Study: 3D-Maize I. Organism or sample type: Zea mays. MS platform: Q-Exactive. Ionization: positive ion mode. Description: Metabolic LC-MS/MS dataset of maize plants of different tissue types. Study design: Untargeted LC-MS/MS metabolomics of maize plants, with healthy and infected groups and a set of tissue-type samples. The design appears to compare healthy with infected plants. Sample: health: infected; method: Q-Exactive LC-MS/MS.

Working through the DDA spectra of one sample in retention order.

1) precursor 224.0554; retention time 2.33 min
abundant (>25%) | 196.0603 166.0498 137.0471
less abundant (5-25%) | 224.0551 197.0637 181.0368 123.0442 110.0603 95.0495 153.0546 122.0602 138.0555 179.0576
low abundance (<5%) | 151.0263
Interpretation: The ion is C10H10NO5+. (p = 0.99).
Annotated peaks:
  95.0495 C6H7O+
  110.0603 C6H8NO+
  122.0602 C7H8NO+
  123.0442 C7H7O2+
  137.0471 C7H7NO2+•
  138.0555 C7H8NO2+
  153.0546 C8H9O3+
  166.0498 C8H8NO3+
  181.0368 C8H7NO4+•
  196.0603 C9H10NO4+
  224.0551 C10H10NO5+ precursor

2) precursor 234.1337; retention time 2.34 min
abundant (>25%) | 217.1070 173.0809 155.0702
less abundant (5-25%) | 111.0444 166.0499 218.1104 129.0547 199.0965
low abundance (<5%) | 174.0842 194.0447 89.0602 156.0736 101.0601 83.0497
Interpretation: The ion is C10H20NO5+. (p = 1.00).
Annotated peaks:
  89.0602 C4H9O2+
  111.0444 C6H7O2+
  129.0547 C6H9O3+
  155.0702 C8H11O3+
  173.0809 C8H13O4+
  199.0965 C10H15O4+
  217.1070 C10H17O5+

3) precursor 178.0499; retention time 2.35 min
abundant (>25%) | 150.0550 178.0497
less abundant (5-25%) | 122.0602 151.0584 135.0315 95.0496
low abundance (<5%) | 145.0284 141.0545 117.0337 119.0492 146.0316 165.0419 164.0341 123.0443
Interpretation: The ion is C9H8NO3+. (p = 1.00).
Annotated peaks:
  95.0496 C6H7O+
  122.0602 C7H8NO+
  150.0550 C8H8NO2+
  178.0497 C9H8NO3+ precursor

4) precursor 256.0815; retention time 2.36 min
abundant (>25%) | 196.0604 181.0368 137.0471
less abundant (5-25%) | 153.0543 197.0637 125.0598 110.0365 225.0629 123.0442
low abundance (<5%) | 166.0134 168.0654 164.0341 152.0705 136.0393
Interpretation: Likely formula C11H13NO6 ([M+H]+, ion C11H14NO6+). (p = 0.98).
Annotated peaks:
  123.0442 C7H7O2+
  125.0598 C7H9O2+
  137.0471 C7H7NO2+•
  152.0705 C8H10NO2+
  153.0543 C8H9O3+
  164.0341 C8H6NO3+
  166.0134 C7H4NO4+
  168.0654 C8H10NO3+
  181.0368 C8H7NO4+•
  196.0604 C9H10NO4+

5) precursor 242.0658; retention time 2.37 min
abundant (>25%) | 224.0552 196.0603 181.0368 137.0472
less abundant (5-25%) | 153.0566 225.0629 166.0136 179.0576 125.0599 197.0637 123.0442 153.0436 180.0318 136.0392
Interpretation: Likely formula C10H11NO6 ([M+H]+, ion C10H12NO6+). (p = 1.00).
Annotated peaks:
  123.0442 C7H7O2+
  125.0599 C7H9O2+
  136.0392 C7H6NO2+
  137.0472 C7H7NO2+•
  166.0136 C7H4NO4+
  179.0576 C9H9NO3+•
  181.0368 C8H7NO4+•
  196.0603 C9H10NO4+
  224.0552 C10H10NO5+
  225.0629 C10H11NO5+•
Structure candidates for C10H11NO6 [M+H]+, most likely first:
  15% 2,4-Dihydroxy-7,8-dimethoxy-2H-1,4-benzoxazin-3(4H)-one, COc1ccc2c(c1OC)OC(O)C(=O)N2O
  8% 2,4-Dihydroxy-6,7-dimethoxy-2H-1,4-benzoxazin-3(4H)-one, COc1cc2c(cc1OC)N(O)C(=O)C(O)O2
  4% COc1cc(CC(=O)O)c([N+](=O)[O-])cc1OC
  73% something else

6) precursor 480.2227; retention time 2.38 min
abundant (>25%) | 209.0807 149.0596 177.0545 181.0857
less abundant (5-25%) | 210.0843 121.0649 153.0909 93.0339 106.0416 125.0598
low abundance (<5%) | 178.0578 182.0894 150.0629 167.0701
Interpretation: Likely formula C24H30O9 ([M+NH4]+, ion C24H34NO9+). (p = 0.96).
Annotated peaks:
  93.0339 C6H5O+
  121.0649 C8H9O+
  125.0598 C7H9O2+
  149.0596 C9H9O2+
  153.0909 C9H13O2+
  177.0545 C10H9O3+
  181.0857 C10H13O3+
  209.0807 C11H13O4+

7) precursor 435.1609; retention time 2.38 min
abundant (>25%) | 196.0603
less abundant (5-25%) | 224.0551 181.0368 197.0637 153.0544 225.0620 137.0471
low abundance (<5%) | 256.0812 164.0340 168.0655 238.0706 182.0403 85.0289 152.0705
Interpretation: Likely formula C17H23NO11 ([M+NH4]+, ion C17H27N2O11+). (p = 0.95).
Annotated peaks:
  153.0544 C8H9O3+
  181.0368 C8H7NO4+•
  196.0603 C9H10NO4+
  224.0551 C10H10NO5+
  225.0620 C7H13O8+
Structure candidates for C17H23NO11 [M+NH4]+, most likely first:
  48% HDM2BOA-glucoside, COc1ccc2c(c1OC)OC(OC1OC(CO)C(O)C(O)C1O)C(=O)N2OC
  52% something else

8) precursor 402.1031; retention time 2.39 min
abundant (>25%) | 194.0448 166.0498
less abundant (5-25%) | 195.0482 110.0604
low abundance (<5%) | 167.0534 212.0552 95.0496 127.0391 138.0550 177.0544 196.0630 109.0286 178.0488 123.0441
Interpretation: Likely formula C16H19NO11 ([M+H]+, ion C16H20NO11+). (p = 0.99).
Annotated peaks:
  110.0604 C6H8NO+
  166.0498 C8H8NO3+
  194.0448 C9H8NO4+

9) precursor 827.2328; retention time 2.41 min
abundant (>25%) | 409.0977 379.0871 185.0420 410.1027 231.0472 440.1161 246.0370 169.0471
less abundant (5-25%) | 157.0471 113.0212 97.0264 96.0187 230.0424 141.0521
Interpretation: Unassigned.

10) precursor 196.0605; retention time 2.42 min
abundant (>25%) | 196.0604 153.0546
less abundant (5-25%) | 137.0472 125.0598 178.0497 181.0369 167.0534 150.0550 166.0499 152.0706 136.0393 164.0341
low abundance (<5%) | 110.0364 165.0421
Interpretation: The ion is C9H10NO4+. (p = 1.00) Co-elutes with 4, which gives this ion as a fragment: possibly formed in the source.
Annotated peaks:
  110.0364 C6H6O2+•
  125.0598 C7H9O2+
  136.0393 C7H6NO2+
  137.0472 C7H7NO2+•
  150.0550 C8H8NO2+
  152.0706 C8H10NO2+
  153.0546 C8H9O3+
  164.0341 C8H6NO3+
  165.0421 C8H7NO3+•
  166.0499 C8H8NO3+
  178.0497 C9H8NO3+
  181.0369 C8H7NO4+•
  196.0604 C9H10NO4+ precursor

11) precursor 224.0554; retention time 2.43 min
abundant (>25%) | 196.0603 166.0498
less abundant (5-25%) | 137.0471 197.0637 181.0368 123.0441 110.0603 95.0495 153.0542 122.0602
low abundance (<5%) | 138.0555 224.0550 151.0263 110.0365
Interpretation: The ion is C10H10NO5+. (p = 0.99).
Annotated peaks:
  95.0495 C6H7O+
  110.0603 C6H8NO+
  122.0602 C7H8NO+
  123.0441 C7H7O2+
  137.0471 C7H7NO2+•
  138.0555 C7H8NO2+
  153.0542 C8H9O3+
  166.0498 C8H8NO3+
  196.0603 C9H10NO4+
  224.0550 C10H10NO5+ precursor

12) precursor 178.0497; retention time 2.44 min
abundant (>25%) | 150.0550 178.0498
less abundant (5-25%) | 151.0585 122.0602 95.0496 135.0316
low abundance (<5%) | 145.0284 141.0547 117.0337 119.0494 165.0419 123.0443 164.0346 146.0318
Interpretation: The ion is C9H8NO3+. (p = 1.00).
Annotated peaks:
  95.0496 C6H7O+
  122.0602 C7H8NO+
  150.0550 C8H8NO2+
  178.0498 C9H8NO3+ precursor

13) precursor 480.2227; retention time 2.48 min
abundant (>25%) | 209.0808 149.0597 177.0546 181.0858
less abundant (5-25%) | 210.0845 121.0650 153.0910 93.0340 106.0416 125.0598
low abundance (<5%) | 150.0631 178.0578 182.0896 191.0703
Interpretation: Likely formula C24H30O9 ([M+NH4]+, ion C24H34NO9+). (p = 0.96).
Annotated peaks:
  93.0340 C6H5O+
  121.0650 C8H9O+
  125.0598 C7H9O2+
  149.0597 C9H9O2+
  153.0910 C9H13O2+
  177.0546 C10H9O3+
  181.0858 C10H13O3+
  209.0808 C11H13O4+

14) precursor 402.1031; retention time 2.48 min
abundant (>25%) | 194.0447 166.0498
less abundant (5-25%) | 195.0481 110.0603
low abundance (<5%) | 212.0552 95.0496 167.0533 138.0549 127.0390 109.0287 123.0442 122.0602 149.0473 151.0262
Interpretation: Likely formula C16H19NO11 ([M+H]+, ion C16H20NO11+). (p = 0.99).
Annotated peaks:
  110.0603 C6H8NO+
  166.0498 C8H8NO3+
  194.0447 C9H8NO4+
  212.0552 C9H10NO5+

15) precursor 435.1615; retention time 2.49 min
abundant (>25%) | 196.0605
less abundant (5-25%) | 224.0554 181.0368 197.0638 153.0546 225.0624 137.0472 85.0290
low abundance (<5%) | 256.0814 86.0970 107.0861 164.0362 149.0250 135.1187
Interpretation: Likely formula C17H23NO11 ([M+NH4]+, ion C17H27N2O11+). (p = 0.94).
Annotated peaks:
  85.0290 C4H5O2+
  86.0970 C5H12N+
  153.0546 C8H9O3+
  181.0368 C8H7NO4+•
  196.0605 C9H10NO4+
  224.0554 C10H10NO5+
  256.0814 C11H14NO6+
Structure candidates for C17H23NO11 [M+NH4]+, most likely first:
  48% HDM2BOA-glucoside, COc1ccc2c(c1OC)OC(OC1OC(CO)C(O)C(O)C1O)C(=O)N2OC
  52% something else

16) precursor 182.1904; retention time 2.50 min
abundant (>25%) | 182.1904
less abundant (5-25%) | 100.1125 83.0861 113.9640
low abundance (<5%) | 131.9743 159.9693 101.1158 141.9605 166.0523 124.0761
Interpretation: The ion is C12H24N+. Class: Organonitrogen compounds. (p = 1.00).
Annotated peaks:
  83.0861 C6H11+
  100.1125 C6H14N+
  182.1904 C12H24N+ precursor

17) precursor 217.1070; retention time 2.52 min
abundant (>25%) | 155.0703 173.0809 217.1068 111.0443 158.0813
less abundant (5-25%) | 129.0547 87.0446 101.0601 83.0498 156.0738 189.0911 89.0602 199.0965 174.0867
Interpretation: The ion is C10H17O5+. (p = 0.99).
Annotated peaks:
  83.0498 C5H7O+
  87.0446 C4H7O2+
  89.0602 C4H9O2+
  101.0601 C5H9O2+
  111.0443 C6H7O2+
  129.0547 C6H9O3+
  155.0703 C8H11O3+
  173.0809 C8H13O4+
  199.0965 C10H15O4+
  217.1068 C10H17O5+ precursor

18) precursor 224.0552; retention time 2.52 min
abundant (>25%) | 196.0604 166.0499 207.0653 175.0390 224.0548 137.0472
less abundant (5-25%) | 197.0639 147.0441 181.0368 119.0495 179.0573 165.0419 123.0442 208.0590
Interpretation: The ion is C10H10NO5+. (p = 0.99).
Annotated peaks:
  119.0495 C8H7O+
  123.0442 C7H7O2+
  137.0472 C7H7NO2+•
  147.0441 C9H7O2+
  166.0499 C8H8NO3+
  181.0368 C8H7NO4+•
  196.0604 C9H10NO4+
  224.0548 C10H10NO5+ precursor
Structure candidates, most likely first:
  7% 6,7-dimethoxy-4H-1,4-benzoxazine-2,3-dione, COc1cc2[nH]c(=O)c(=O)oc2cc1OC as [M+H]+
  6% 2,4-Dihydroxy-7,8-dimethoxy-2H-1,4-benzoxazin-3(4H)-one, COc1ccc2c(c1OC)OC(O)C(=O)N2O as [M+H-H2O]+
  87% something else

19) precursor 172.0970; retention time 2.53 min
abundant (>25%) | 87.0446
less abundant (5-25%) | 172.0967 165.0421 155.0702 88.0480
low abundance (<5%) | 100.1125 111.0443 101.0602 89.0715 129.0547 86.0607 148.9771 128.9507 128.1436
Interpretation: The ion is C8H14NO3+. (p = 0.99).
Annotated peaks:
  87.0446 C4H7O2+
  100.1125 C6H14N+
  111.0443 C6H7O2+
  155.0702 C8H11O3+
  172.0967 C8H14NO3+ precursor

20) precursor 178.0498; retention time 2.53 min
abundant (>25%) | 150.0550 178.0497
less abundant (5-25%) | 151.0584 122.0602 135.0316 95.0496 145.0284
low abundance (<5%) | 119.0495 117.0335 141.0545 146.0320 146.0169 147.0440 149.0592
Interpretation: Likely formula C9H7NO3 ([M+H]+, ion C9H8NO3+). (p = 0.82).
Annotated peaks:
  95.0496 C6H7O+
  122.0602 C7H8NO+
  150.0550 C8H8NO2+
  178.0497 C9H8NO3+ precursor
Structure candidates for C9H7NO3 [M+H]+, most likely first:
  18% 5-Methoxyisatin, COc1ccc2c(c1)C(=O)C(=O)N2
  82% something else

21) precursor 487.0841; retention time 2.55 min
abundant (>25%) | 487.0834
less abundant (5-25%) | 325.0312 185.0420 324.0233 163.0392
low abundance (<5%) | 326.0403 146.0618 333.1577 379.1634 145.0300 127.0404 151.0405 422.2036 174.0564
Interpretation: Hyperoside, O=c1c(OC2OC(CO)C(O)C(O)C2O)c(-c2ccc(O)c(O)c2)oc2cc(O)cc(O)c12 or a close isomer (C21H20O12, [M+Na]+). Class: Flavonoids. (p = 0.91).
Annotated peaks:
  163.0392 C9H7O3+
  185.0420 C6H10NaO5+
  324.0233 C15H9NaO7+•
  325.0312 C15H10NaO7+
  326.0403 C15H11NaO7+•
  487.0834 C21H20NaO12+ precursor
Structure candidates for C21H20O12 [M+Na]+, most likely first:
  29% Hyperoside, O=c1c(OC2OC(CO)C(O)C(O)C2O)c(-c2ccc(O)c(O)c2)oc2cc(O)cc(O)c12
  9% Isoquercitroside, O=c1c(OC2OC(C(O)CO)C(O)C2O)c(-c2ccc(O)c(O)c2)oc2cc(O)cc(O)c12
  3% O=c1c(OC2OC(CO)C(O)C(O)C2O)c(-c2cc(O)cc(O)c2)oc2cc(O)cc(O)c12
  59% something else

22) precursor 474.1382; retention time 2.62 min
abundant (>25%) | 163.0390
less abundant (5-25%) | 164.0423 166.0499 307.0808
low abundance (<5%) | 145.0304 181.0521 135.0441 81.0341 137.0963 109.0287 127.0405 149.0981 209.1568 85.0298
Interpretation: Not annotated.

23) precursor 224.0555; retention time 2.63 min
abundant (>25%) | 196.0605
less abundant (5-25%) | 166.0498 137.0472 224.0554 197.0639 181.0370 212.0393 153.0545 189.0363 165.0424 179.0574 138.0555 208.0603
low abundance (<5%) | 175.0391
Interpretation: The ion is C10H10NO5+. (p = 0.99).
Annotated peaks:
  137.0472 C7H7NO2+•
  138.0555 C7H8NO2+
  153.0545 C8H9O3+
  166.0498 C8H8NO3+
  196.0605 C9H10NO4+
  224.0554 C10H10NO5+ precursor

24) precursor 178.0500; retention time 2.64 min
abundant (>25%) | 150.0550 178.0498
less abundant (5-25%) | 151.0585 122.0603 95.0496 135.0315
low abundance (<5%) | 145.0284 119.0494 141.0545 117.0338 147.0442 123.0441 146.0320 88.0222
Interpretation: The ion is C9H8NO3+. (p = 1.00).
Annotated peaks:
  95.0496 C6H7O+
  122.0603 C7H8NO+
  150.0550 C8H8NO2+
  178.0498 C9H8NO3+ precursor

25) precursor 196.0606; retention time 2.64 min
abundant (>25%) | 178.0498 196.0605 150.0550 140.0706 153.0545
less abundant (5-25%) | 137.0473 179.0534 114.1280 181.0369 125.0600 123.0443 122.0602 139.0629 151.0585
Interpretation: The ion is C9H10NO4+. (p = 1.00).
Annotated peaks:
  122.0602 C7H8NO+
  123.0443 C7H7O2+
  125.0600 C7H9O2+
  137.0473 C7H7NO2+•
  140.0706 C7H10NO2+
  150.0550 C8H8NO2+
  153.0545 C8H9O3+
  178.0498 C9H8NO3+
  181.0369 C8H7NO4+•
  196.0605 C9H10NO4+ precursor

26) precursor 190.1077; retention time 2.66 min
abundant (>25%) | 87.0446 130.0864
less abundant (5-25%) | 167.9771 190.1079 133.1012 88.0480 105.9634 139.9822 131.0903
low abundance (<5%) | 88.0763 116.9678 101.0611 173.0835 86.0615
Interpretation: The ion is C8H16NO4+. Class: Carboxylic acids and derivatives. (p = 1.00).
Annotated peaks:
  87.0446 C4H7O2+
  88.0763 C4H10NO+
  130.0864 C6H12NO2+
  190.1079 C8H16NO4+ precursor

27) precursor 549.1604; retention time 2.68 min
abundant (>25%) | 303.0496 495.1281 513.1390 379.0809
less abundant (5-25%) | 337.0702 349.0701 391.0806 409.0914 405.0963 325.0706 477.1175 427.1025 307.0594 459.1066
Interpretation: Likely formula C26H28O13 ([M+H]+, ion C26H29O13+). Class: Flavonoids. (p = 1.00).
Annotated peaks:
  303.0496 C15H11O7+
  307.0594 C18H11O5+
  325.0706 C18H13O6+
  337.0702 C19H13O6+
  405.0963 C23H17O7+
  427.1025 C22H19O9+
  459.1066 C26H19O8+
  477.1175 C26H21O9+
  495.1281 C26H23O10+
  513.1390 C26H25O11+
Structure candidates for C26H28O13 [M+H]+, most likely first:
  6% CC1OC(c2c(O)c(C3OCC(O)C(O)C3O)c3oc(-c4ccc(O)cc4)cc(=O)c3c2O)C(O)C(O)C1O (in silico)
  4% CC1OC(c2c(O)c(C3OCC(O)C(O)C3O)c(O)c3c(=O)cc(-c4ccc(O)cc4)oc23)C(O)C(O)C1O (in silico)
  90% something else

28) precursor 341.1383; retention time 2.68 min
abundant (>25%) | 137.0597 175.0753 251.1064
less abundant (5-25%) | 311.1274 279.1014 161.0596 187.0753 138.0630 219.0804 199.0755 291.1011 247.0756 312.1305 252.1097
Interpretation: The ion is C20H21O5+. (p = 1.00).
Annotated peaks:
  137.0597 C8H9O2+
  161.0596 C10H9O2+
  175.0753 C11H11O2+
  187.0753 C12H11O2+
  199.0755 C13H11O2+
  219.0804 C16H11O+
  247.0756 C17H11O2+
  251.1064 C17H15O2+
  279.1014 C18H15O3+
  291.1011 C19H15O3+
  311.1274 C19H19O4+

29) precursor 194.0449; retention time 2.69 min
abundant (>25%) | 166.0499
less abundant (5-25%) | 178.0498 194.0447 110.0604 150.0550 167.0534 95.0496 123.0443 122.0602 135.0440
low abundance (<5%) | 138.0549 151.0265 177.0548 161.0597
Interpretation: The ion is C9H8NO4+. (p = 1.00).
Annotated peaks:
  95.0496 C6H7O+
  110.0604 C6H8NO+
  122.0602 C7H8NO+
  123.0443 C7H7O2+
  135.0440 C8H7O2+
  150.0550 C8H8NO2+
  166.0499 C8H8NO3+
  194.0447 C9H8NO4+ precursor

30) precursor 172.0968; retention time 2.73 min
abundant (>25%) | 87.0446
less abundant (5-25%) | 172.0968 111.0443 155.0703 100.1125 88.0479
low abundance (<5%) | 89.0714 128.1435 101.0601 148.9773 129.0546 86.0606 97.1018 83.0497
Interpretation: The ion is C8H14NO3+. (p = 0.99).
Annotated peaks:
  87.0446 C4H7O2+
  100.1125 C6H14N+
  111.0443 C6H7O2+
  155.0703 C8H11O3+
  172.0968 C8H14NO3+ precursor

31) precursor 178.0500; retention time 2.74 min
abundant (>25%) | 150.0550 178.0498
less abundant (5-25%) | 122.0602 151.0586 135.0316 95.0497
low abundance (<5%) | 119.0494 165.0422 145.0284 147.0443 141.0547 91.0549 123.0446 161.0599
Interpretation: The ion is C9H8NO3+. (p = 1.00).
Annotated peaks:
  95.0497 C6H7O+
  119.0494 C8H7O+
  122.0602 C7H8NO+
  150.0550 C8H8NO2+
  178.0498 C9H8NO3+ precursor

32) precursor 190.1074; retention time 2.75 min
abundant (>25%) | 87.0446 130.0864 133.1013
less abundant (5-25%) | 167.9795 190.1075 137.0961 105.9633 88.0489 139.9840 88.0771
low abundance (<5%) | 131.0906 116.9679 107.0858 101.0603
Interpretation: The ion is C8H16NO4+. Class: Carboxylic acids and derivatives. (p = 1.00).
Annotated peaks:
  87.0446 C4H7O2+
  101.0603 C5H9O2+
  130.0864 C6H12NO2+
  190.1075 C8H16NO4+ precursor

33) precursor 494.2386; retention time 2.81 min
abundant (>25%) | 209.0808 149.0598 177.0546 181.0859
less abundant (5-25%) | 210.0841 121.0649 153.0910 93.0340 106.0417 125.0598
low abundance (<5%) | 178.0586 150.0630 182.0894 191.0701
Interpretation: Likely formula C25H32O9 ([M+NH4]+, ion C25H36NO9+). (p = 0.99).
Annotated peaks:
  93.0340 C6H5O+
  121.0649 C8H9O+
  125.0598 C7H9O2+
  149.0598 C9H9O2+
  153.0910 C9H13O2+
  177.0546 C10H9O3+
  181.0859 C10H13O3+
  191.0701 C11H11O3+
  209.0808 C11H13O4+
Structure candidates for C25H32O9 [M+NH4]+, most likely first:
  12% COc1cc(C(OC(C)=O)C(C)Oc2c(OC)cc(C=CCO)cc2OC)cc(OC)c1OC
  88% something else
